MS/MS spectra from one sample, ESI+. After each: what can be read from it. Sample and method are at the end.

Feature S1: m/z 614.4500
vs (> 50 %): [59.0497 [C3H7O+],115.0755 [C6H11O2+]]
s (20–50 %): [117.0911 [C6H13O2+]]
m (5–20 %): [175.1330 [C9H19O3+]]
w (≤ 5 %): [57.0341 [C3H5O+],74.8749,97.9332]
Interpretation: Ion C30H64NO11+, likely [M+NH4]+ of C30H60O11; structure open. Confidence 0.96. Retention 278 s.
Possible structures for C30H60O11 [M+NH4]+ (probability): CC(O)COC(C)COC(C)COC(C)COC(C)COC(C)COC(C)COC(C)COC(C)COCC1CO1 (in silico): 16%; CC(CO)OCC(C)OCC(C)OCC(C)OCC(C)OCC(C)OCC(C)OCC(C)OCC(C)OCC1CO1 (in silico): 6%; none of these: 78%

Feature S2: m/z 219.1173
vs (> 50 %): [91.0545 [C7H7+],141.0701 [C11H9+]]
s (20–50 %): [172.9530,204.0938 [C16H12+•],219.1184 [C17H15+ precursor]]
m (5–20 %): [84.0448,95.0858,102.0553,136.0761,154.9422,190.9638,191.0865 [C15H11+]]
w (≤ 5 %): [69.0703,81.0701,92.0579,105.0338,120.0811,131.0859,159.1175,173.1334,195.9694,201.1282]
Interpretation: Ion formula C17H15+; adduct and structure open. Another ion of the same compound would help confirm this. Confidence 0.95. Retention 257 s.

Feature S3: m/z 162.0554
vs (> 50 %): [105.0337 [C7H5O+]]
s (20–50 %): [162.0553 [C9H8NO2+ precursor]]
m (5–20 %): [84.9600,118.0654 [C8H8N+],134.0603 [C8H8NO+],139.9823,144.0448 [C9H6NO+]]
w (≤ 5 %): [79.0546,91.0544,102.9701,106.0372,116.9665,117.0704,119.0310,119.0859,122.0602,140.0300]
Interpretation: Ion formula C9H8NO2+; adduct and structure open. Confidence 0.99. Retention 259 s.
Possible structures (probability): 2-phenyloxazol-5(4H)-one, O=C1CN=C(c2ccccc2)O1 as [M+H]+: 14%; Hippuric acid, O=C(O)CNC(=O)c1ccccc1 as [M+H-H2O]+: 5%; none of these: 81%

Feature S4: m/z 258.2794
vs (> 50 %): [240.2690 [C16H34N+]]
s (20–50 %): [69.0703 [C5H9+],210.0442,254.0343,258.2796 [C16H36NO+ precursor]]
m (5–20 %): [55.0548 [C4H7+],83.0860 [C6H11+],95.0857 [C7H11+],97.1014 [C7H13+],140.0684,236.0231,241.2722]
w (≤ 5 %): [56.9654,57.0704,67.0548,71.0859,74.0967,111.1170,133.1022,141.0719,170.9628,228.0548]
Interpretation: Ion formula C16H36NO+; adduct and structure open. Confidence 0.95. Retention 247 s.

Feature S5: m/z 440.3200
vs (> 50 %): [59.0497 [C3H7O+],115.0757 [C6H11O2+]]
s (20–50 %): [117.0912 [C6H13O2+]]
m (5–20 %): [57.0341 [C3H5O+],97.0649 [C6H9O+],175.1327 [C9H19O3+]]
w (≤ 5 %): [99.0804,231.1606,311.8281,392.7561]
Interpretation: Ion C21H46NO8+, likely [M+NH4]+ of C21H42O8; structure open. Confidence 1.00. Retention 219 s.
Possible structures for C21H42O8 [M+NH4]+ (probability): CC(O)COC(C)COC(C)COC(C)COC(C)COC(C)COCC1CO1 (in silico): 10%; CC(=O)COC(C)COC(C)COC(C)COC(C)COC(C)COC(C)CO (in silico): 3%; none of these: 87%

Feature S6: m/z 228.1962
vs (> 50 %): [81.0701 [C6H9+],95.0856 [C7H11+],109.1014 [C8H13+],147.1171 [C11H15+],175.1485 [C13H19+]]
s (20–50 %): [55.0548 [C4H7+],67.0548 [C5H7+],69.0703 [C5H9+],83.0859 [C6H11+],91.0544 [C7H7+],93.0700 [C7H9+],97.0650 [C6H9O+],97.1013 [C7H13+],107.0855 [C8H11+],111.0805 [C7H11O+],119.0858 [C9H11+],121.1012 [C9H13+],133.1012 [C10H13+],163.9404,193.1590 [C13H21O+]]
m (5–20 %): [123.1170 [C9H15+],228.1959 [C13H26NO2+ precursor]]
Interpretation: Ion formula C13H26NO2+; adduct and structure open. Confidence 0.99. Retention 241 s.

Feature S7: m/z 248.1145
vs (> 50 %): [84.0447 [C4H6NO+],91.0544 [C7H7+],129.0660 [C5H9N2O2+]]
s (20–50 %): [136.0759 [C8H10NO+]]
m (5–20 %): [92.0577,102.0552 [C4H8NO2+],124.0871 [C6H10N3+],130.0502,130.0705]
w (≤ 5 %): [59.0498,83.0608,85.0481,101.0711,137.0793,207.1109]
Interpretation: C11H14N5O2+ fits the precursor and fragments; [M+H]+ of C11H13N5O2. Structure not assigned. Retention 236 s.

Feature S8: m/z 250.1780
vs (> 50 %): [59.0497 [C3H7O+],250.1781 [C13H25NNaO2+ precursor]]
s (20–50 %): [209.1175]
m (5–20 %): [57.0705 [C4H9+],91.0544 [C7H7+],134.0331,137.0601,149.0601,205.1221,233.1183]
w (≤ 5 %): [57.0341 [C3H5O+],60.0530,79.0548 [C6H7+],81.0703 [C6H9+],84.0444 [C4H6NO+],85.0648 [C5H9O+],117.0909 [C6H13O2+],122.0278,145.1015 [C11H13+],189.0909,191.1073,226.9229]
Interpretation: Ion formula C13H25NNaO2+; adduct and structure open. Another ion of the same compound would help confirm this. Confidence 0.97. Retention 242 s.

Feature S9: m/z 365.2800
vs (> 50 %): [365.2772 [C19H38N2NaO3+ precursor]]
s (20–50 %): [87.0442 [C4H7O2+],126.0527 [C4H9NNaO2+],240.2319 [C15H30NO+],262.2140 [C15H29NNaO+],307.2720 [C17H36N2NaO+]]
w (≤ 5 %): [59.0497 [C3H7O+],82.0139,84.9671,141.8307,149.0704,168.0621,321.0571]
Interpretation: Lauramidopropyl betaine, CCCCCCCCCCCC(=O)NCCC[N+](C)(C)CC(=O)[O-] or a close isomer (C19H38N2O3, [M+Na]+). Confidence 0.92. Retention 255 s.
Possible structures for C19H38N2O3 [M+Na]+ (probability): Lauramidopropyl betaine, CCCCCCCCCCCC(=O)NCCC[N+](C)(C)CC(=O)[O-]: 92%; none of these: 8%

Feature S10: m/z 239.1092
vs (> 50 %): [89.0599,193.1016 [C15H13+],239.1077 [C16H15O2+ precursor]]
s (20–50 %): [178.0776 [C14H10+•]]
m (5–20 %): [57.0704 [C4H9+],81.0702 [C6H9+],93.0698 [C7H9+],95.0857,105.0336 [C7H5O+],105.0701 [C8H9+],109.1014,117.0701 [C9H9+],119.0856 [C9H11+],123.0807 [C8H11O+],133.0860,134.0967,165.0703 [C13H9+],166.0776,175.1483,203.1434,221.0972 [C16H13O+],221.1548]
Interpretation: Ion formula C16H15O2+; adduct and structure open. Confidence 0.92. Retention 235 s.

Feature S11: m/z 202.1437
vs (> 50 %): [114.1279 [C7H16N+]]
s (20–50 %): [84.9599,100.0758 [C5H10NO+],107.0857 [C8H11+],119.0857 [C9H11+],137.0965 [C9H13O+],162.0072]
m (5–20 %): [71.0496 [C4H7O+],81.0700 [C6H9+],91.0544 [C7H7+],93.0699 [C7H9+],95.0859 [C7H11+],105.0336 [C7H5O+],109.1014 [C8H13+],125.0961 [C8H13O+],132.9696,143.9966,149.0965 [C10H13O+],156.1382 [C9H18NO+],158.0245,160.1336 [C8H18NO2+],184.0430]
Interpretation: Ion C10H20NO3+, likely [M+H]+ of C10H19NO3; structure open. Confidence 0.96. Retention 244 s.
Possible structures for C10H19NO3 [M+H]+ (probability): N-Acetylaminooctanoic acid, CCCCCCC(NC(C)=O)C(=O)O: 44%; none of these: 56%

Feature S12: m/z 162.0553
vs (> 50 %): [105.0337 [C7H5O+]]
s (20–50 %): [162.0552 [C9H8NO2+ precursor]]
m (5–20 %): [84.9599,118.0653 [C8H8N+],134.0601 [C8H8NO+],139.9824,144.0447 [C9H6NO+]]
w (≤ 5 %): [106.0370,117.0699,122.0602,140.0300]
Interpretation: Ion formula C9H8NO2+; adduct and structure open. Confidence 0.99. Retention 279 s.
Possible structures (probability): 2-phenyloxazol-5(4H)-one, O=C1CN=C(c2ccccc2)O1 as [M+H]+: 14%; Hippuric acid, O=C(O)CNC(=O)c1ccccc1 as [M+H-H2O]+: 5%; none of these: 81%

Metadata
Acquired on: Q Exactive
Run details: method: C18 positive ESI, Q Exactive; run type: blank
Dataset: Amerindians UrbanizationGradient
MassIVE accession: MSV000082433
